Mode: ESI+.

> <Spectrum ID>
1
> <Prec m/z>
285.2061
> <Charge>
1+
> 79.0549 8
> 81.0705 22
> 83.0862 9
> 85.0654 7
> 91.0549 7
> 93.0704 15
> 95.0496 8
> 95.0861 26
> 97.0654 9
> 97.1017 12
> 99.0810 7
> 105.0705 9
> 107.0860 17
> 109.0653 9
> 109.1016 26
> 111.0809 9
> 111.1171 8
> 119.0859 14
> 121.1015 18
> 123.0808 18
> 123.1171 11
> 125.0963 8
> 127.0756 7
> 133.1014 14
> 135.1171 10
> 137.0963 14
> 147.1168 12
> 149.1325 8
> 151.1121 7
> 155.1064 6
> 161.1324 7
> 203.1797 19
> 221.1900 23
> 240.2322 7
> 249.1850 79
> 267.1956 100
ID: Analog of 3-(5,6-dihydroxyheptyl)-4-methyl-2H-furan-5-one (CC1=C(CCCCC(O)C(C)O)COC1=O); mass difference +56.0626, +C4H8. Ion C16H29O4+, neutral C16H28O4. The link is tentative. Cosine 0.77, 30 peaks. Eluted at 9.2 min.
Peaks:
  79.0549 C6H7+
  81.0705 C6H9+
  91.0549 C7H7+ (C9H22O4 lost)
  93.0704 C7H9+ (C9H20O4 lost)
  95.0496 C6H7O+ (C10H22O3 lost)
  95.0861 C7H11+ (C9H18O4 lost)
  97.0654 C6H9O+ (C10H20O3 lost)
  97.1017 C7H13+ (C9H16O4 lost)
  99.0810 C6H11O+ (C10H18O3 lost)
  105.0705 C8H9+ (C8H20O4 lost)
  107.0860 C8H11+ (C8H18O4 lost)
  109.0653 C7H9O+ (C9H20O3 lost)
  109.1016 C8H13+ (C8H16O4 lost)
  111.0809 C7H11O+ (C9H18O3 lost)
  111.1171 C8H15+ (C8H14O4 lost)
  119.0859 C9H11+ (C7H18O4 lost)
  123.1171 C9H15+ (C7H14O4 lost)
  133.1014 C10H13+ (C6H16O4 lost)
  135.1171 C10H15+ (C6H14O4 lost)
  137.0963 C9H13O+ (C7H16O3 lost)
  147.1168 C11H15+ (C5H14O4 lost)
  149.1325 C11H17+ (C5H12O4 lost)
  151.1121 C10H15O+ (C6H14O3 lost)
  203.1797 C15H23+ (CH6O4 lost)
  221.1900 C15H25O+ (CH2O2 + H2O lost)
  249.1850 C16H25O2+ (2 H2O lost)
  267.1956 C16H27O3+ (H2O lost)

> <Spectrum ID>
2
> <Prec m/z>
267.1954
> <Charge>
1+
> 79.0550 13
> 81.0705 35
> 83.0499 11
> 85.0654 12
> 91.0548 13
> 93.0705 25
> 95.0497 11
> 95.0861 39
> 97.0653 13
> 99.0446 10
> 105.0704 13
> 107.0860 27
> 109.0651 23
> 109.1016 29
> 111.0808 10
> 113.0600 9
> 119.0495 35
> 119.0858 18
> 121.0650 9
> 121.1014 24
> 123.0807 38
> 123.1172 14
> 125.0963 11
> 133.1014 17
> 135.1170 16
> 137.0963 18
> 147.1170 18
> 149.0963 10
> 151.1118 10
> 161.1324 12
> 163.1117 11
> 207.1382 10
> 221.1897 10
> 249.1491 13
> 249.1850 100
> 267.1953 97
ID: The ion is C16H27O3+. (p = 1.00). Eluted at 9.2 min.
Peaks:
  79.0550 C6H7+ (C10H20O3 lost)
  81.0705 C6H9+ (C10H18O3 lost)
  83.0499 C5H7O+ (C11H20O2 lost)
  85.0654 C5H9O+ (C11H18O2 lost)
  91.0548 C7H7+ (C9H20O3 lost)
  93.0705 C7H9+ (C9H18O3 lost)
  95.0497 C6H7O+ (C10H20O2 lost)
  95.0861 C7H11+ (C9H16O3 lost)
  97.0653 C6H9O+ (C10H18O2 lost)
  99.0446 C5H7O2+ (C11H20O lost)
  105.0704 C8H9+ (C8H18O3 lost)
  107.0860 C8H11+ (C8H16O3 lost)
  109.0651 C7H9O+ (C9H18O2 lost)
  109.1016 C8H13+ (C8H14O3 lost)
  111.0808 C7H11O+ (C9H16O2 lost)
  113.0600 C6H9O2+ (C10H18O lost)
  119.0495 C8H7O+ (C8H20O2 lost)
  119.0858 C9H11+ (C7H16O3 lost)
  121.0650 C8H9O+ (C8H18O2 lost)
  123.1172 C9H15+ (C7H12O3 lost)
  125.0963 C8H13O+ (C8H14O2 lost)
  133.1014 C10H13+ (C6H14O3 lost)
  135.1170 C10H15+ (C6H12O3 lost)
  137.0963 C9H13O+ (C7H14O2 lost)
  147.1170 C11H15+ (C5H12O3 lost)
  149.0963 C10H13O+ (C6H14O2 lost)
  151.1118 C10H15O+ (C6H12O2 lost)
  161.1324 C12H17+ (C4H10O3 lost)
  163.1117 C11H15O+ (C5H12O2 lost)
  207.1382 C13H19O2+ (C3H8O lost)
  221.1897 C15H25O+ (CH2O2 lost)
  249.1850 C16H25O2+ (H2O lost)
  267.1953 precursor

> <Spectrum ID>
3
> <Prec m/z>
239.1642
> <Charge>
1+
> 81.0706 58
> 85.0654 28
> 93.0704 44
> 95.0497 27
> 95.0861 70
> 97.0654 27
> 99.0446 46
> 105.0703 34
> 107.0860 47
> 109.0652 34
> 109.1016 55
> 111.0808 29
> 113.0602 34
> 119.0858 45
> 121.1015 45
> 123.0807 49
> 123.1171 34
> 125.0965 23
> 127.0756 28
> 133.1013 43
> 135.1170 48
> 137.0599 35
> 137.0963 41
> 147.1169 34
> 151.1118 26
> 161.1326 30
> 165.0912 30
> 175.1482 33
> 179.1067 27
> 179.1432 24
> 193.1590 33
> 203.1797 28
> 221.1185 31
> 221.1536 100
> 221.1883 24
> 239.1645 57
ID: The ion is C14H23O3+. (p = 0.99). Eluted at 8.9 min.
Peaks:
  81.0706 C6H9+ (C8H14O3 lost)
  85.0654 C5H9O+ (C9H14O2 lost)
  93.0704 C7H9+ (C7H14O3 lost)
  95.0497 C6H7O+ (C8H16O2 lost)
  95.0861 C7H11+ (C7H12O3 lost)
  97.0654 C6H9O+ (C8H14O2 lost)
  99.0446 C5H7O2+ (C9H16O lost)
  105.0703 C8H9+ (C6H14O3 lost)
  107.0860 C8H11+ (C6H12O3 lost)
  109.0652 C7H9O+ (C7H14O2 lost)
  109.1016 C8H13+ (C6H10O3 lost)
  111.0808 C7H11O+ (C7H12O2 lost)
  113.0602 C6H9O2+ (C8H14O lost)
  119.0858 C9H11+ (C5H12O3 lost)
  123.1171 C9H15+ (C5H8O3 lost)
  125.0965 C8H13O+ (C6H10O2 lost)
  127.0756 C7H11O2+ (C7H12O lost)
  133.1013 C10H13+ (C4H10O3 lost)
  135.1170 C10H15+ (C4H8O3 lost)
  137.0599 C8H9O2+ (C6H14O lost)
  137.0963 C9H13O+ (C5H10O2 lost)
  147.1169 C11H15+ (C3H8O3 lost)
  151.1118 C10H15O+ (C4H8O2 lost)
  161.1326 C12H17+ (C2H6O3 lost)
  165.0912 C10H13O2+ (C4H10O lost)
  175.1482 C13H19+ (CH2O2 + H2O lost)
  179.1067 C11H15O2+ (C3H8O lost)
  179.1432 C12H19O+ (C2H4O2 lost)
  193.1590 C13H21O+ (CH2O2 lost)
  221.1536 C14H21O2+ (H2O lost)
  239.1645 precursor

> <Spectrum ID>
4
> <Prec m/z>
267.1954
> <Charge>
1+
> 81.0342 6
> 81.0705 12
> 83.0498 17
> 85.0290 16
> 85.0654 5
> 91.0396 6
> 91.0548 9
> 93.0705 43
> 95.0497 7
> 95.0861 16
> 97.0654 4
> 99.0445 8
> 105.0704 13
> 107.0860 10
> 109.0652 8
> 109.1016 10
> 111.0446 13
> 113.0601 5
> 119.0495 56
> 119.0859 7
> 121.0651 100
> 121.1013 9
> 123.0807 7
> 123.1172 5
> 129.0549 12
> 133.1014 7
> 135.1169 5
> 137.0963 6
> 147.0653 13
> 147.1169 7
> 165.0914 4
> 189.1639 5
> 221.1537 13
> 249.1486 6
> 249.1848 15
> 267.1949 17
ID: The ion is C16H27O3+. (p = 0.99). Eluted at 8.9 min.
Peaks:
  81.0342 C5H5O+ (C11H22O2 lost)
  81.0705 C6H9+ (C10H18O3 lost)
  83.0498 C5H7O+ (C11H20O2 lost)
  85.0290 C4H5O2+ (C12H22O lost)
  85.0654 C5H9O+ (C11H18O2 lost)
  91.0396 C3H7O3+ (C13H20 lost)
  91.0548 C7H7+ (C9H20O3 lost)
  93.0705 C7H9+ (C9H18O3 lost)
  95.0497 C6H7O+ (C10H20O2 lost)
  95.0861 C7H11+ (C9H16O3 lost)
  97.0654 C6H9O+ (C10H18O2 lost)
  99.0445 C5H7O2+ (C11H20O lost)
  105.0704 C8H9+ (C8H18O3 lost)
  107.0860 C8H11+ (C8H16O3 lost)
  109.0652 C7H9O+ (C9H18O2 lost)
  109.1016 C8H13+ (C8H14O3 lost)
  111.0446 C6H7O2+ (C10H20O lost)
  113.0601 C6H9O2+ (C10H18O lost)
  119.0495 C8H7O+ (C8H20O2 lost)
  119.0859 C9H11+ (C7H16O3 lost)
  121.0651 C8H9O+ (C8H18O2 lost)
  123.1172 C9H15+ (C7H12O3 lost)
  129.0549 C6H9O3+ (C10H18 lost)
  133.1014 C10H13+ (C6H14O3 lost)
  135.1169 C10H15+ (C6H12O3 lost)
  137.0963 C9H13O+ (C7H14O2 lost)
  147.1169 C11H15+ (C5H12O3 lost)
  165.0914 C10H13O2+ (C6H14O lost)
  189.1639 C14H21+ (C2H6O3 lost)
  221.1537 C14H21O2+ (C2H6O lost)
  249.1848 C16H25O2+ (H2O lost)
  267.1949 precursor

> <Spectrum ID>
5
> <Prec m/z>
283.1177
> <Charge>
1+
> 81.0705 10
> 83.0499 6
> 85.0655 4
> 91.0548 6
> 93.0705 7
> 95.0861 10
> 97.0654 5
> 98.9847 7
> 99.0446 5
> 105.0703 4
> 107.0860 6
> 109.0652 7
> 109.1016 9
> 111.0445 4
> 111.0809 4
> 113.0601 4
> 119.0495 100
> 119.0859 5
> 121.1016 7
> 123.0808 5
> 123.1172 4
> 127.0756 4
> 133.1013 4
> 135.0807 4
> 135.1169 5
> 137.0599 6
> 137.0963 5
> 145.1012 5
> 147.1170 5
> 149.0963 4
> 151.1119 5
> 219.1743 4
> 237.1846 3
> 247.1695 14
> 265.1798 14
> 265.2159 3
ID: The ion is C14H19O6+. (p = 1.00). Eluted at 8.7 min.
Peaks:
  81.0705 C6H9+
  83.0499 C5H7O+
  91.0548 C7H7+ (C7H12O6 lost)
  93.0705 C7H9+ (C7H10O6 lost)
  95.0861 C7H11+ (C7H8O6 lost)
  97.0654 C6H9O+ (C8H10O5 lost)
  99.0446 C5H7O2+ (C9H12O4 lost)
  107.0860 C8H11+ (C6H8O6 lost)
  109.0652 C7H9O+ (C7H10O5 lost)
  109.1016 C8H13+ (C6H6O6 lost)
  111.0445 C6H7O2+ (C8H12O4 lost)
  111.0809 C7H11O+ (C7H8O5 lost)
  119.0495 C8H7O+ (C6H12O5 lost)
  119.0859 C9H11+ (C5H8O6 lost)
  133.1013 C10H13+ (C4H6O6 lost)
  135.1169 C10H15+ (C4H4O6 lost)
  137.0599 C8H9O2+ (C6H10O4 lost)
  137.0963 C9H13O+ (C5H6O5 lost)
  145.1012 C11H13+ (C3H6O6 lost)
  147.1170 C11H15+ (C3H4O6 lost)
  151.1119 C10H15O+ (C4H4O5 lost)

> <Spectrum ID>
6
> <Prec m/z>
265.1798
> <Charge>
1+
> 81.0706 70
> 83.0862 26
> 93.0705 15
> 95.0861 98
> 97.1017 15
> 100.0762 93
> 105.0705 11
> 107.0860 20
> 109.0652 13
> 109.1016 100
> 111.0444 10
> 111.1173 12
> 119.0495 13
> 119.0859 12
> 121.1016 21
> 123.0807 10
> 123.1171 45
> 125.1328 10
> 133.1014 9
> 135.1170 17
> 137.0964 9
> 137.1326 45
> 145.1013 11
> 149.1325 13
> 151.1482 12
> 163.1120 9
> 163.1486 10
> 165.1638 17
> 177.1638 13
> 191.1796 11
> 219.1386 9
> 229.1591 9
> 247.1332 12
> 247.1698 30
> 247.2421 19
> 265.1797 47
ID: The ion is C16H25O3+. (p = 1.00). Eluted at 8.8 min.
Peaks:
  81.0706 C6H9+ (C10H16O3 lost)
  83.0862 C6H11+ (C10H14O3 lost)
  93.0705 C7H9+ (C9H16O3 lost)
  95.0861 C7H11+ (C9H14O3 lost)
  97.1017 C7H13+ (C9H12O3 lost)
  105.0705 C8H9+ (C8H16O3 lost)
  107.0860 C8H11+ (C8H14O3 lost)
  109.0652 C7H9O+ (C9H16O2 lost)
  109.1016 C8H13+ (C8H12O3 lost)
  111.0444 C6H7O2+ (C10H18O lost)
  111.1173 C8H15+ (C8H10O3 lost)
  119.0495 C8H7O+ (C8H18O2 lost)
  119.0859 C9H11+ (C7H14O3 lost)
  123.1171 C9H15+ (C7H10O3 lost)
  125.1328 C9H17+ (C7H8O3 lost)
  133.1014 C10H13+ (C6H12O3 lost)
  135.1170 C10H15+ (C6H10O3 lost)
  137.0964 C9H13O+ (C7H12O2 lost)
  137.1326 C10H17+ (C6H8O3 lost)
  145.1013 C11H13+ (C5H12O3 lost)
  149.1325 C11H17+ (C5H8O3 lost)
  151.1482 C11H19+ (C5H6O3 lost)
  163.1120 C11H15O+ (C5H10O2 lost)
  163.1486 C12H19+ (C4H6O3 lost)
  165.1638 C12H21+ (C4H4O3 lost)
  177.1638 C13H21+ (C3H4O3 lost)
  191.1796 C14H23+ (C2H2O3 lost)
  219.1386 C14H19O2+ (C2H6O lost)
  229.1591 C16H21O+ (2 H2O lost)
  247.1698 C16H23O2+ (H2O lost)
  265.1797 precursor

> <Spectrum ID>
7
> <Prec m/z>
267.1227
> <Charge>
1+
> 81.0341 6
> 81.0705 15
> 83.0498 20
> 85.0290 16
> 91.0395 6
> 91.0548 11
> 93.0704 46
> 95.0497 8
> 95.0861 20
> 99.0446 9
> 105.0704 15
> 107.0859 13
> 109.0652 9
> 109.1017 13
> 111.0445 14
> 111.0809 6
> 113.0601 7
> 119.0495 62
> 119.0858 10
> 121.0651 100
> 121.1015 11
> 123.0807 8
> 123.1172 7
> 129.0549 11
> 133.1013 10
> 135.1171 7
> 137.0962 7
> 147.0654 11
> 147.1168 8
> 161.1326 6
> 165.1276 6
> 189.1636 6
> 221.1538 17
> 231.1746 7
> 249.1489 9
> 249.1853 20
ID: The ion is C14H19O5+. (p = 0.97). Eluted at 8.9 min.
Peaks:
  81.0341 C5H5O+ (C9H14O4 lost)
  81.0705 C6H9+ (C8H10O5 lost)
  83.0498 C5H7O+ (C9H12O4 lost)
  85.0290 C4H5O2+ (C10H14O3 lost)
  91.0395 C3H7O3+ (C11H12O2 lost)
  91.0548 C7H7+ (C7H12O5 lost)
  93.0704 C7H9+ (C7H10O5 lost)
  95.0497 C6H7O+ (C8H12O4 lost)
  95.0861 C7H11+ (C7H8O5 lost)
  99.0446 C5H7O2+ (C9H12O3 lost)
  105.0704 C8H9+ (C6H10O5 lost)
  107.0859 C8H11+ (C6H8O5 lost)
  109.0652 C7H9O+ (C7H10O4 lost)
  109.1017 C8H13+ (C6H6O5 lost)
  111.0445 C6H7O2+ (C8H12O3 lost)
  111.0809 C7H11O+ (C7H8O4 lost)
  113.0601 C6H9O2+ (C8H10O3 lost)
  119.0495 C8H7O+ (C6H12O4 lost)
  119.0858 C9H11+ (C5H8O5 lost)
  121.0651 C8H9O+ (C6H10O4 lost)
  123.1172 C9H15+ (C5H4O5 lost)
  129.0549 C6H9O3+ (C8H10O2 lost)
  133.1013 C10H13+ (C4H6O5 lost)
  135.1171 C10H15+ (C4H4O5 lost)
  137.0962 C9H13O+ (C5H6O4 lost)
  147.0654 C6H11O4+ (C8H8O lost)
  147.1168 C11H15+ (C3H4O5 lost)
  161.1326 C12H17+ (C2H2O5 lost)
  165.1276 C11H17O+ (C3H2O4 lost)

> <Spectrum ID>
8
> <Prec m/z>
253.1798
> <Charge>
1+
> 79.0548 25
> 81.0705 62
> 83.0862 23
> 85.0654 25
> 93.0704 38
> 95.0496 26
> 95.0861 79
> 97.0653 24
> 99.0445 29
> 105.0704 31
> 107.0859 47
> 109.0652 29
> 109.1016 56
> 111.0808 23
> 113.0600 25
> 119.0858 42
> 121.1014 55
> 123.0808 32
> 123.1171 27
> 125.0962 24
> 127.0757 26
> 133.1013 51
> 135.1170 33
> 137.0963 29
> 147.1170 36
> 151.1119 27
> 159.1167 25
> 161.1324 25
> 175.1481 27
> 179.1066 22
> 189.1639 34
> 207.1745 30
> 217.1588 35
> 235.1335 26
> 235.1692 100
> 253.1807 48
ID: The ion is C15H25O3+. (p = 1.00). Eluted at 9.2 min.
Peaks:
  79.0548 C6H7+ (C9H18O3 lost)
  81.0705 C6H9+ (C9H16O3 lost)
  83.0862 C6H11+ (C9H14O3 lost)
  85.0654 C5H9O+ (C10H16O2 lost)
  93.0704 C7H9+ (C8H16O3 lost)
  95.0496 C6H7O+ (C9H18O2 lost)
  95.0861 C7H11+ (C8H14O3 lost)
  97.0653 C6H9O+ (C9H16O2 lost)
  99.0445 C5H7O2+ (C10H18O lost)
  105.0704 C8H9+ (C7H16O3 lost)
  107.0859 C8H11+ (C7H14O3 lost)
  109.0652 C7H9O+ (C8H16O2 lost)
  109.1016 C8H13+ (C7H12O3 lost)
  111.0808 C7H11O+ (C8H14O2 lost)
  113.0600 C6H9O2+ (C9H16O lost)
  119.0858 C9H11+ (C6H14O3 lost)
  123.1171 C9H15+ (C6H10O3 lost)
  125.0962 C8H13O+ (C7H12O2 lost)
  127.0757 C7H11O2+ (C8H14O lost)
  133.1013 C10H13+ (C5H12O3 lost)
  135.1170 C10H15+ (C5H10O3 lost)
  137.0963 C9H13O+ (C6H12O2 lost)
  147.1170 C11H15+ (C4H10O3 lost)
  151.1119 C10H15O+ (C5H10O2 lost)
  159.1167 C12H15+ (C3H10O3 lost)
  161.1324 C12H17+ (C3H8O3 lost)
  175.1481 C13H19+ (C2H6O3 lost)
  179.1066 C11H15O2+ (C4H10O lost)
  189.1639 C14H21+ (CH2O2 + H2O lost)
  207.1745 C14H23O+ (CH2O2 lost)
  217.1588 C15H21O+ (2 H2O lost)
  235.1692 C15H23O2+ (H2O lost)
  253.1807 precursor

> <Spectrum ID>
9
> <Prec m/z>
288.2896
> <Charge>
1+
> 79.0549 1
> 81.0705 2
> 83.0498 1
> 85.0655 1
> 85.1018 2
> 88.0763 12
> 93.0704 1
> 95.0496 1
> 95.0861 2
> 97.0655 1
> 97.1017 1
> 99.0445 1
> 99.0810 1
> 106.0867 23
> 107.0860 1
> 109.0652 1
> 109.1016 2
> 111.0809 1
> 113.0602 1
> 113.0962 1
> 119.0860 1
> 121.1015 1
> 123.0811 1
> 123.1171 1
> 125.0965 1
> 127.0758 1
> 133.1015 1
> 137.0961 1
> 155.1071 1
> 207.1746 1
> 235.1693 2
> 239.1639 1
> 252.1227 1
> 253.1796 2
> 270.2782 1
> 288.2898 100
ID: The ion is C17H38NO2+. (p = 1.00). Eluted at 9.2 min.
Peaks:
  81.0705 C6H9+
  85.0655 C5H9O+
  85.1018 C6H13+
  93.0704 C7H9+ (C10H29NO2 lost)
  95.0861 C7H11+ (C10H27NO2 lost)
  97.0655 C6H9O+ (C11H29NO lost)
  97.1017 C7H13+ (C10H25NO2 lost)
  99.0810 C6H11O+ (C11H27NO lost)
  107.0860 C8H11+ (C9H27NO2 lost)
  109.1016 C8H13+ (C9H25NO2 lost)
  288.2898 precursor

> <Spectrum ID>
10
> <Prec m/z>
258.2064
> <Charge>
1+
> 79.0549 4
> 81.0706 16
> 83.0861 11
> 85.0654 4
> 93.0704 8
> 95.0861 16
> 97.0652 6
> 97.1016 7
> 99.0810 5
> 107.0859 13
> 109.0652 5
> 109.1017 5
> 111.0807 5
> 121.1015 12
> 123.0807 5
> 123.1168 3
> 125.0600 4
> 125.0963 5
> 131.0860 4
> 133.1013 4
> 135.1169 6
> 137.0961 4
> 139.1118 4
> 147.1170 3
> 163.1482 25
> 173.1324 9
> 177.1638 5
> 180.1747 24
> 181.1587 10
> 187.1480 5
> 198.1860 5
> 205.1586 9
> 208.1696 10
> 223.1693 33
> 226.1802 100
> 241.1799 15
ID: The ion is C14H28NO3+. (p = 1.00). Eluted at 9.1 min.
Peaks:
  79.0549 C6H7+ (C8H21NO3 lost)
  81.0706 C6H9+ (C8H19NO3 lost)
  83.0861 C6H11+ (C8H17NO3 lost)
  85.0654 C5H9O+ (C9H19NO2 lost)
  93.0704 C7H9+ (C7H19NO3 lost)
  95.0861 C7H11+ (C7H17NO3 lost)
  97.0652 C6H9O+ (C8H19NO2 lost)
  97.1016 C7H13+ (C7H15NO3 lost)
  99.0810 C6H11O+ (C8H17NO2 lost)
  107.0859 C8H11+ (C6H17NO3 lost)
  109.0652 C7H9O+ (C7H19NO2 lost)
  109.1017 C8H13+ (C6H15NO3 lost)
  111.0807 C7H11O+ (C7H17NO2 lost)
  125.0963 C8H13O+ (C6H15NO2 lost)
  133.1013 C10H13+ (C4H15NO3 lost)
  135.1169 C10H15+ (C4H13NO3 lost)
  137.0961 C9H13O+ (C5H15NO2 lost)
  163.1482 C12H19+ (C2H9NO3 lost)
  173.1324 C13H17+ (CH11NO3 lost)
  177.1638 C13H21+ (CH7NO3 lost)
  180.1747 C12H22N+ (C2H6O3 lost)
  181.1587 C12H21O+ (C2H7NO2 lost)
  187.1480 C14H19+ (H9NO3 lost)
  198.1860 C12H24NO+ (C2H4O2 lost)
  205.1586 C14H21O+ (2 H2O + NH3 lost)
  208.1696 C13H22NO+ (CH6O2 lost)
  223.1693 C14H23O2+ (H2O + NH3 lost)
  226.1802 C13H24NO2+ (CH4O lost)
  241.1799 C14H25O3+ (NH3 lost)

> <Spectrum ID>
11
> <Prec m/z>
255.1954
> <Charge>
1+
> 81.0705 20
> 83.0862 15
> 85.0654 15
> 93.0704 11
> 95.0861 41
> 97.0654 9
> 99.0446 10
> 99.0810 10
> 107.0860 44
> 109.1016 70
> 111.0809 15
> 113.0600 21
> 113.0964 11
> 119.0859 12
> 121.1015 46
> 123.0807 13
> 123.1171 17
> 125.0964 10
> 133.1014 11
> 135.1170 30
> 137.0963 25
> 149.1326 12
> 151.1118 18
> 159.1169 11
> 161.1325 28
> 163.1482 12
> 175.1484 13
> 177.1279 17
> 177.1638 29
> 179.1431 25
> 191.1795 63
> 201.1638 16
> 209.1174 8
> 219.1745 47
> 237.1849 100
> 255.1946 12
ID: The ion is C15H27O3+. (p = 1.00). Eluted at 9.2 min.
Peaks:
  81.0705 C6H9+ (C9H18O3 lost)
  83.0862 C6H11+ (C9H16O3 lost)
  85.0654 C5H9O+ (C10H18O2 lost)
  93.0704 C7H9+ (C8H18O3 lost)
  95.0861 C7H11+ (C8H16O3 lost)
  97.0654 C6H9O+ (C9H18O2 lost)
  99.0446 C5H7O2+ (C10H20O lost)
  99.0810 C6H11O+ (C9H16O2 lost)
  107.0860 C8H11+ (C7H16O3 lost)
  109.1016 C8H13+ (C7H14O3 lost)
  111.0809 C7H11O+ (C8H16O2 lost)
  113.0600 C6H9O2+ (C9H18O lost)
  113.0964 C7H13O+ (C8H14O2 lost)
  119.0859 C9H11+ (C6H16O3 lost)
  123.1171 C9H15+ (C6H12O3 lost)
  125.0964 C8H13O+ (C7H14O2 lost)
  133.1014 C10H13+ (C5H14O3 lost)
  135.1170 C10H15+ (C5H12O3 lost)
  137.0963 C9H13O+ (C6H14O2 lost)
  149.1326 C11H17+ (C4H10O3 lost)
  151.1118 C10H15O+ (C5H12O2 lost)
  159.1169 C12H15+ (C3H12O3 lost)
  161.1325 C12H17+ (C3H10O3 lost)
  163.1482 C12H19+ (C3H8O3 lost)
  175.1484 C13H19+ (C2H8O3 lost)
  177.1279 C12H17O+ (C3H10O2 lost)
  177.1638 C13H21+ (C2H6O3 lost)
  179.1431 C12H19O+ (C3H8O2 lost)
  191.1795 C14H23+ (CH2O2 + H2O lost)
  201.1638 C15H21+ (3 H2O lost)
  219.1745 C15H23O+ (2 H2O lost)
  237.1849 C15H25O2+ (H2O lost)
  255.1946 precursor

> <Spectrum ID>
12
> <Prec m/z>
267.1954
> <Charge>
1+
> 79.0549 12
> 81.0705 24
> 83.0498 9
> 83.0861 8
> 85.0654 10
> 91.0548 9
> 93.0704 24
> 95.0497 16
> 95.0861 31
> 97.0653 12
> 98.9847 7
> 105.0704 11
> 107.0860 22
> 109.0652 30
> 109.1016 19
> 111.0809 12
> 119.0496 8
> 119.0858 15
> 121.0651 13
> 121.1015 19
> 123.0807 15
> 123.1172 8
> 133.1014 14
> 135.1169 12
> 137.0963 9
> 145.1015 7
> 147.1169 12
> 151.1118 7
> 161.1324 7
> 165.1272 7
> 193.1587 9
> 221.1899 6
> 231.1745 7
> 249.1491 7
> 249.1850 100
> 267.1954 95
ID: The ion is C16H27O3+. (p = 1.00). Eluted at 9.1 min.
Peaks:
  79.0549 C6H7+ (C10H20O3 lost)
  81.0705 C6H9+ (C10H18O3 lost)
  83.0498 C5H7O+ (C11H20O2 lost)
  83.0861 C6H11+ (C10H16O3 lost)
  85.0654 C5H9O+ (C11H18O2 lost)
  91.0548 C7H7+ (C9H20O3 lost)
  93.0704 C7H9+ (C9H18O3 lost)
  95.0497 C6H7O+ (C10H20O2 lost)
  95.0861 C7H11+ (C9H16O3 lost)
  97.0653 C6H9O+ (C10H18O2 lost)
  105.0704 C8H9+ (C8H18O3 lost)
  107.0860 C8H11+ (C8H16O3 lost)
  109.0652 C7H9O+ (C9H18O2 lost)
  109.1016 C8H13+ (C8H14O3 lost)
  111.0809 C7H11O+ (C9H16O2 lost)
  119.0496 C8H7O+ (C8H20O2 lost)
  119.0858 C9H11+ (C7H16O3 lost)
  121.0651 C8H9O+ (C8H18O2 lost)
  123.1172 C9H15+ (C7H12O3 lost)
  133.1014 C10H13+ (C6H14O3 lost)
  135.1169 C10H15+ (C6H12O3 lost)
  137.0963 C9H13O+ (C7H14O2 lost)
  145.1015 C11H13+ (C5H14O3 lost)
  147.1169 C11H15+ (C5H12O3 lost)
  151.1118 C10H15O+ (C6H12O2 lost)
  161.1324 C12H17+ (C4H10O3 lost)
  165.1272 C11H17O+ (C5H10O2 lost)
  193.1587 C13H21O+ (C3H6O2 lost)
  221.1899 C15H25O+ (CH2O2 lost)
  231.1745 C16H23O+ (2 H2O lost)
  249.1850 C16H25O2+ (H2O lost)
  267.1954 precursor

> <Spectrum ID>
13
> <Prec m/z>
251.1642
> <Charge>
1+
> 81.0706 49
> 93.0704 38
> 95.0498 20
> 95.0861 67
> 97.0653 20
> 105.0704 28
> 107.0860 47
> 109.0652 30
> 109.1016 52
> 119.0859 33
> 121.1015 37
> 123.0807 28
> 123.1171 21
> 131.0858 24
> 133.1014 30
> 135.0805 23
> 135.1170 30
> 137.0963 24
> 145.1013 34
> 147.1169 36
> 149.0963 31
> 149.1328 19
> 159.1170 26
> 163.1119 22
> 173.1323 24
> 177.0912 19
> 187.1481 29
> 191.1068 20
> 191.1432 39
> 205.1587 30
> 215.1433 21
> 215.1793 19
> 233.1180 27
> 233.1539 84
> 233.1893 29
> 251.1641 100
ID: The ion is C15H23O3+. (p = 1.00). Eluted at 8.7 min.
Peaks:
  81.0706 C6H9+ (C9H14O3 lost)
  93.0704 C7H9+ (C8H14O3 lost)
  95.0498 C6H7O+ (C9H16O2 lost)
  95.0861 C7H11+ (C8H12O3 lost)
  97.0653 C6H9O+ (C9H14O2 lost)
  105.0704 C8H9+ (C7H14O3 lost)
  107.0860 C8H11+ (C7H12O3 lost)
  109.0652 C7H9O+ (C8H14O2 lost)
  109.1016 C8H13+ (C7H10O3 lost)
  119.0859 C9H11+ (C6H12O3 lost)
  123.1171 C9H15+ (C6H8O3 lost)
  131.0858 C10H11+ (C5H12O3 lost)
  133.1014 C10H13+ (C5H10O3 lost)
  135.1170 C10H15+ (C5H8O3 lost)
  137.0963 C9H13O+ (C6H10O2 lost)
  145.1013 C11H13+ (C4H10O3 lost)
  147.1169 C11H15+ (C4H8O3 lost)
  149.0963 C10H13O+ (C5H10O2 lost)
  149.1328 C11H17+ (C4H6O3 lost)
  159.1170 C12H15+ (C3H8O3 lost)
  163.1119 C11H15O+ (C4H8O2 lost)
  173.1323 C13H17+ (C2H6O3 lost)
  177.0912 C11H13O2+ (C4H10O lost)
  187.1481 C14H19+ (CH2O2 + H2O lost)
  191.1068 C12H15O2+ (C3H8O lost)
  191.1432 C13H19O+ (C2H4O2 lost)
  205.1587 C14H21O+ (CH2O2 lost)
  215.1433 C15H19O+ (2 H2O lost)
  233.1539 C15H21O2+ (H2O lost)
  251.1641 precursor

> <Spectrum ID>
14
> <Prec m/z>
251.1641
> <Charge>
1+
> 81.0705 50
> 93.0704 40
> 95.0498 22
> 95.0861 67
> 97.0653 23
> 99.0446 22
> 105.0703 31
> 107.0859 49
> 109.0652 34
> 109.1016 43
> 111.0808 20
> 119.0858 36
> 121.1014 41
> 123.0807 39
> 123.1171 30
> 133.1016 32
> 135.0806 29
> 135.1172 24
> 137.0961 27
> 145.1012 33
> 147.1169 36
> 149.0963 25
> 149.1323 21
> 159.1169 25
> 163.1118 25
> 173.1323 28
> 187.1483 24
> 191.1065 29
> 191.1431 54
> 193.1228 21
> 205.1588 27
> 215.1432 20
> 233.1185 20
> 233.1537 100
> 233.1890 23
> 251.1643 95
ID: The ion is C15H23O3+. (p = 1.00). Eluted at 9.1 min.
Peaks:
  81.0705 C6H9+ (C9H14O3 lost)
  93.0704 C7H9+ (C8H14O3 lost)
  95.0498 C6H7O+ (C9H16O2 lost)
  95.0861 C7H11+ (C8H12O3 lost)
  97.0653 C6H9O+ (C9H14O2 lost)
  99.0446 C5H7O2+ (C10H16O lost)
  105.0703 C8H9+ (C7H14O3 lost)
  107.0859 C8H11+ (C7H12O3 lost)
  109.0652 C7H9O+ (C8H14O2 lost)
  109.1016 C8H13+ (C7H10O3 lost)
  111.0808 C7H11O+ (C8H12O2 lost)
  119.0858 C9H11+ (C6H12O3 lost)
  123.1171 C9H15+ (C6H8O3 lost)
  133.1016 C10H13+ (C5H10O3 lost)
  135.1172 C10H15+ (C5H8O3 lost)
  137.0961 C9H13O+ (C6H10O2 lost)
  145.1012 C11H13+ (C4H10O3 lost)
  147.1169 C11H15+ (C4H8O3 lost)
  149.0963 C10H13O+ (C5H10O2 lost)
  149.1323 C11H17+ (C4H6O3 lost)
  159.1169 C12H15+ (C3H8O3 lost)
  163.1118 C11H15O+ (C4H8O2 lost)
  173.1323 C13H17+ (C2H6O3 lost)
  187.1483 C14H19+ (CH2O2 + H2O lost)
  191.1065 C12H15O2+ (C3H8O lost)
  191.1431 C13H19O+ (C2H4O2 lost)
  193.1228 C12H17O2+ (C3H6O lost)
  205.1588 C14H21O+ (CH2O2 lost)
  215.1432 C15H19O+ (2 H2O lost)
  233.1537 C15H21O2+ (H2O lost)
  251.1643 precursor

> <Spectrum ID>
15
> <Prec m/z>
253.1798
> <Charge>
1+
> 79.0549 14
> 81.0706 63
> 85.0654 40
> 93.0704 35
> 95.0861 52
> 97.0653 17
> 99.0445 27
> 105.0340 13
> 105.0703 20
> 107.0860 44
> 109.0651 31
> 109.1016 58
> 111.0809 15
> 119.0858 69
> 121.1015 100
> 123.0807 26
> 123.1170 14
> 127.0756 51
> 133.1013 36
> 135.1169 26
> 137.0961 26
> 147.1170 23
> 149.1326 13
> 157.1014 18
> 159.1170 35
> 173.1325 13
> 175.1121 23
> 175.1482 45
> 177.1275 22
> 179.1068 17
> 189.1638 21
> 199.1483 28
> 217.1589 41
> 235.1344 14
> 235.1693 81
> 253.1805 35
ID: The ion is C15H25O3+. (p = 1.00). Eluted at 8.9 min.
Peaks:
  79.0549 C6H7+ (C9H18O3 lost)
  81.0706 C6H9+ (C9H16O3 lost)
  85.0654 C5H9O+ (C10H16O2 lost)
  93.0704 C7H9+ (C8H16O3 lost)
  95.0861 C7H11+ (C8H14O3 lost)
  97.0653 C6H9O+ (C9H16O2 lost)
  99.0445 C5H7O2+ (C10H18O lost)
  105.0340 C7H5O+ (C8H20O2 lost)
  105.0703 C8H9+ (C7H16O3 lost)
  107.0860 C8H11+ (C7H14O3 lost)
  109.0651 C7H9O+ (C8H16O2 lost)
  109.1016 C8H13+ (C7H12O3 lost)
  111.0809 C7H11O+ (C8H14O2 lost)
  119.0858 C9H11+ (C6H14O3 lost)
  123.1170 C9H15+ (C6H10O3 lost)
  127.0756 C7H11O2+ (C8H14O lost)
  133.1013 C10H13+ (C5H12O3 lost)
  135.1169 C10H15+ (C5H10O3 lost)
  137.0961 C9H13O+ (C6H12O2 lost)
  147.1170 C11H15+ (C4H10O3 lost)
  149.1326 C11H17+ (C4H8O3 lost)
  157.1014 C12H13+ (C3H12O3 lost)
  159.1170 C12H15+ (C3H10O3 lost)
  173.1325 C13H17+ (C2H8O3 lost)
  175.1121 C12H15O+ (C3H10O2 lost)
  175.1482 C13H19+ (C2H6O3 lost)
  177.1275 C12H17O+ (C3H8O2 lost)
  179.1068 C11H15O2+ (C4H10O lost)
  189.1638 C14H21+ (CH2O2 + H2O lost)
  199.1483 C15H19+ (3 H2O lost)
  217.1589 C15H21O+ (2 H2O lost)
  235.1693 C15H23O2+ (H2O lost)
  253.1805 precursor

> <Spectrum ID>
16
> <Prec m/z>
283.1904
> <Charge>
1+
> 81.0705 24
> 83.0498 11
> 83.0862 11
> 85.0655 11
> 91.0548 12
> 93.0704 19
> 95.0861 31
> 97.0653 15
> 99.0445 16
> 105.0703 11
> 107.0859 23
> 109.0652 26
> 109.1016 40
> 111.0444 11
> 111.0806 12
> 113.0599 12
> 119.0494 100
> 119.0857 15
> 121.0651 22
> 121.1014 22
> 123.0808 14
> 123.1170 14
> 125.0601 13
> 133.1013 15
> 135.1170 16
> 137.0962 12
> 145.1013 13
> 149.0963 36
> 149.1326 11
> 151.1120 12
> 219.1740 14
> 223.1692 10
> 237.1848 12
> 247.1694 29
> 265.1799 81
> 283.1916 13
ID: Likely formula C16H26O4 ([M+H]+, ion C16H27O4+). (p = 0.81). Eluted at 9.1 min.
Peaks:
  81.0705 C6H9+
  83.0498 C5H7O+
  83.0862 C6H11+
  85.0655 C5H9O+ (C11H18O3 lost)
  91.0548 C7H7+ (C9H20O4 lost)
  93.0704 C7H9+ (C9H18O4 lost)
  95.0861 C7H11+ (C9H16O4 lost)
  97.0653 C6H9O+ (C10H18O3 lost)
  99.0445 C5H7O2+ (C11H20O2 lost)
  105.0703 C8H9+ (C8H18O4 lost)
  107.0859 C8H11+ (C8H16O4 lost)
  109.0652 C7H9O+ (C9H18O3 lost)
  109.1016 C8H13+ (C8H14O4 lost)
  111.0444 C6H7O2+ (C10H20O2 lost)
  111.0806 C7H11O+ (C9H16O3 lost)
  113.0599 C6H9O2+ (C10H18O2 lost)
  119.0494 C8H7O+ (C8H20O3 lost)
  119.0857 C9H11+ (C7H16O4 lost)
  121.0651 C8H9O+ (C8H18O3 lost)
  123.1170 C9H15+ (C7H12O4 lost)
  125.0601 C7H9O2+ (C9H18O2 lost)
  133.1013 C10H13+ (C6H14O4 lost)
  135.1170 C10H15+ (C6H12O4 lost)
  137.0962 C9H13O+ (C7H14O3 lost)
  145.1013 C11H13+ (C5H14O4 lost)
  149.0963 C10H13O+ (C6H14O3 lost)
  149.1326 C11H17+ (C5H10O4 lost)
  151.1120 C10H15O+ (C6H12O3 lost)
  219.1740 C15H23O+ (CH2O2 + H2O lost)
  223.1692 C14H23O2+ (C2H4O2 lost)
  237.1848 C15H25O2+ (CH2O2 lost)
  247.1694 C16H23O2+ (2 H2O lost)
  265.1799 C16H25O3+ (H2O lost)
  283.1916 precursor

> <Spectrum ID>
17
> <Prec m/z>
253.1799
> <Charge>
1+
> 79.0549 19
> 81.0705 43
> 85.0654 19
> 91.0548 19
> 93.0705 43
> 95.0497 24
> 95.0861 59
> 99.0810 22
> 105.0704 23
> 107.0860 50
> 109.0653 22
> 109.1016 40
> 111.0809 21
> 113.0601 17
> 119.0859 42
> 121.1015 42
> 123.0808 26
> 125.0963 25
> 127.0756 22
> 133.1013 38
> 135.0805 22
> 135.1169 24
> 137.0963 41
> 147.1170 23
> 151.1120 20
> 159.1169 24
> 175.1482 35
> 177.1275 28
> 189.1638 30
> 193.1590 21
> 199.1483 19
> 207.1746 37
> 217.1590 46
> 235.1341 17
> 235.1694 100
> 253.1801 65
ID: Likely formula C15H24O3 ([M+H]+, ion C15H25O3+). (p = 0.84). Eluted at 8.8 min.
Peaks:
  79.0549 C6H7+ (C9H18O3 lost)
  81.0705 C6H9+ (C9H16O3 lost)
  85.0654 C5H9O+ (C10H16O2 lost)
  91.0548 C7H7+ (C8H18O3 lost)
  93.0705 C7H9+ (C8H16O3 lost)
  95.0497 C6H7O+ (C9H18O2 lost)
  95.0861 C7H11+ (C8H14O3 lost)
  99.0810 C6H11O+ (C9H14O2 lost)
  105.0704 C8H9+ (C7H16O3 lost)
  107.0860 C8H11+ (C7H14O3 lost)
  109.0653 C7H9O+ (C8H16O2 lost)
  109.1016 C8H13+ (C7H12O3 lost)
  111.0809 C7H11O+ (C8H14O2 lost)
  113.0601 C6H9O2+ (C9H16O lost)
  119.0859 C9H11+ (C6H14O3 lost)
  125.0963 C8H13O+ (C7H12O2 lost)
  127.0756 C7H11O2+ (C8H14O lost)
  133.1013 C10H13+ (C5H12O3 lost)
  135.1169 C10H15+ (C5H10O3 lost)
  137.0963 C9H13O+ (C6H12O2 lost)
  147.1170 C11H15+ (C4H10O3 lost)
  151.1120 C10H15O+ (C5H10O2 lost)
  159.1169 C12H15+ (C3H10O3 lost)
  175.1482 C13H19+ (C2H6O3 lost)
  177.1275 C12H17O+ (C3H8O2 lost)
  189.1638 C14H21+ (CH2O2 + H2O lost)
  193.1590 C13H21O+ (C2H4O2 lost)
  199.1483 C15H19+ (3 H2O lost)
  207.1746 C14H23O+ (CH2O2 lost)
  217.1590 C15H21O+ (2 H2O lost)
  235.1694 C15H23O2+ (H2O lost)
  253.1801 precursor

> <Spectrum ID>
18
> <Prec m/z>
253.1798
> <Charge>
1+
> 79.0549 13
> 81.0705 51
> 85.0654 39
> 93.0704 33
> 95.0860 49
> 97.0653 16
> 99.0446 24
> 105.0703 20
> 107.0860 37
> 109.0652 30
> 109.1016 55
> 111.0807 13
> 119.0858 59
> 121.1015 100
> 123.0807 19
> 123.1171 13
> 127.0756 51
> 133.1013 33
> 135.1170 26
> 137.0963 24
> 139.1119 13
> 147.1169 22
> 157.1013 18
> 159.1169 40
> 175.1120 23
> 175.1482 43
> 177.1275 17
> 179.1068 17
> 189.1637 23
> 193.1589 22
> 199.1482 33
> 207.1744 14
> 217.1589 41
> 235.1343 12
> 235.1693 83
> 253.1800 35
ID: The ion is C15H25O3+. (p = 1.00). Eluted at 9.1 min.
Peaks:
  79.0549 C6H7+ (C9H18O3 lost)
  81.0705 C6H9+ (C9H16O3 lost)
  85.0654 C5H9O+ (C10H16O2 lost)
  93.0704 C7H9+ (C8H16O3 lost)
  95.0860 C7H11+ (C8H14O3 lost)
  97.0653 C6H9O+ (C9H16O2 lost)
  99.0446 C5H7O2+ (C10H18O lost)
  105.0703 C8H9+ (C7H16O3 lost)
  107.0860 C8H11+ (C7H14O3 lost)
  109.0652 C7H9O+ (C8H16O2 lost)
  109.1016 C8H13+ (C7H12O3 lost)
  111.0807 C7H11O+ (C8H14O2 lost)
  119.0858 C9H11+ (C6H14O3 lost)
  123.1171 C9H15+ (C6H10O3 lost)
  127.0756 C7H11O2+ (C8H14O lost)
  133.1013 C10H13+ (C5H12O3 lost)
  135.1170 C10H15+ (C5H10O3 lost)
  137.0963 C9H13O+ (C6H12O2 lost)
  139.1119 C9H15O+ (C6H10O2 lost)
  147.1169 C11H15+ (C4H10O3 lost)
  157.1013 C12H13+ (C3H12O3 lost)
  159.1169 C12H15+ (C3H10O3 lost)
  175.1120 C12H15O+ (C3H10O2 lost)
  175.1482 C13H19+ (C2H6O3 lost)
  177.1275 C12H17O+ (C3H8O2 lost)
  179.1068 C11H15O2+ (C4H10O lost)
  189.1637 C14H21+ (CH2O2 + H2O lost)
  193.1589 C13H21O+ (C2H4O2 lost)
  199.1482 C15H19+ (3 H2O lost)
  207.1744 C14H23O+ (CH2O2 lost)
  217.1589 C15H21O+ (2 H2O lost)
  235.1693 C15H23O2+ (H2O lost)
  253.1800 precursor

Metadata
Species named by the depositors: Lingulodinium
MS platform: Q Exactive
Material: sea spray aerosol (PPL extracted)
Setting: coastal pier, red tide bloom
Method: positive mode
Dataset: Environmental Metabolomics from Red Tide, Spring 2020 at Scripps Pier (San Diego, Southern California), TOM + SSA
